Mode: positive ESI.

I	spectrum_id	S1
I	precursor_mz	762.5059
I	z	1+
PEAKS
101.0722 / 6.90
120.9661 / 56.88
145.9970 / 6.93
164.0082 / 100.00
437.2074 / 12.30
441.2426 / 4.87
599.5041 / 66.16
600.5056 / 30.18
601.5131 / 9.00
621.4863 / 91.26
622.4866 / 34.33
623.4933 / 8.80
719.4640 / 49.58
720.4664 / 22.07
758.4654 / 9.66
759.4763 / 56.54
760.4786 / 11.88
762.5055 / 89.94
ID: Ion C41H74NNaO8P+, likely [M+Na]+ of C41H74NO8P; structure open. (p = 0.92). tR 745 s.
Annotated peaks: 145.9970 = C2H6NNaO3P+; 164.0082 = C2H8NNaO4P+; 599.5041 = C39H67O4+ loss of C2H7NNaO4P; 719.4640 = C39H69NaO8P+ loss of C2H5N; 762.5055 = C41H74NNaO8P+ precursor

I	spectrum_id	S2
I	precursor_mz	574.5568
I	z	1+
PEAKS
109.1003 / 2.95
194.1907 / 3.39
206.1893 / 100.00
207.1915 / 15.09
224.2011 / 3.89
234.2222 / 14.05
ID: Best ion formula, uncertain: C38H72NO2+. (p = 0.89). tR 757 s.
Annotated peaks: 206.1893 = C14H24N+; 234.2222 = C16H28N+

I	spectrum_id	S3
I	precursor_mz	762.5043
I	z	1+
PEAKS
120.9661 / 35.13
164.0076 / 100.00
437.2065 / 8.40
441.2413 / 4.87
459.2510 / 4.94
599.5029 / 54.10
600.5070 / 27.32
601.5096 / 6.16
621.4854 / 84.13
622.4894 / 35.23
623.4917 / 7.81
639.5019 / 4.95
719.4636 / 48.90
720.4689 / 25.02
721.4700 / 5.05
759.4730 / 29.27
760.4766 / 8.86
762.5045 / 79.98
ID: Ion C41H74NNaO8P+, likely [M+Na]+ of C41H74NO8P; structure open. (p = 0.93). tR 776 s.
Annotated peaks: 164.0076 = C2H8NNaO4P+; 441.2413 = C23H38O6P+; 459.2510 = C23H40O7P+; 719.4636 = C39H69NaO8P+ loss of C2H5N; 720.4689 = C39H70NaO8P+•; 762.5045 = C41H74NNaO8P+ precursor

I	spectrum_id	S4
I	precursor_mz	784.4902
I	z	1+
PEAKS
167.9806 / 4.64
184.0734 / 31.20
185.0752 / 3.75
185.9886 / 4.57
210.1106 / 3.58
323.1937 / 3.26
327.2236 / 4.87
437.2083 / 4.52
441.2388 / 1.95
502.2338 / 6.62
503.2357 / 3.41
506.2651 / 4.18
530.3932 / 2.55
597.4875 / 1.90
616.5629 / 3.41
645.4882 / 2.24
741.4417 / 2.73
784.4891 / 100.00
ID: Formula only (level 4): ion C45H71NO8P+; adduct uncertain. tR 786 s.
Annotated peaks: 184.0734 = C5H15NO4P+; 437.2083 = C23H34O6P+; 441.2388 = C23H38O6P+; 502.2338 = C27H37NO6P+; 506.2651 = C27H41NO6P+; 597.4875 = C39H65O4+ loss of C6H6NO4P; 645.4882 = C43H65O4+ loss of C2H6NO4P; 784.4891 = C45H71NO8P+ precursor

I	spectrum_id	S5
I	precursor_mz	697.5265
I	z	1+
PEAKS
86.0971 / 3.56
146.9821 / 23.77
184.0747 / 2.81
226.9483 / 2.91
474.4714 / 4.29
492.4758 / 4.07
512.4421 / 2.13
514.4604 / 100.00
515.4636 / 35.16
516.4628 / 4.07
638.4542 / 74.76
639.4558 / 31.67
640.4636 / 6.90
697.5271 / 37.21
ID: Ion C37H75N2NaO6P+, likely [M+Na]+ of C37H75N2O6P; structure open. (p = 0.98). tR 791 s.
Annotated peaks: 146.9821 = C2H5NaO4P+; 638.4542 = C34H66NNaO6P+ loss of C3H9N; 697.5271 = C37H75N2NaO6P+ precursor

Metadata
Source given for the study: food metagenome
Acquired on: maXis
Sample: method: C18 reverse phase, positive ESI, maXis Impact HD; extract: ethanol-water (19:1); material: silkworm
Study: GFOP - Food - Italy - Italy plate2
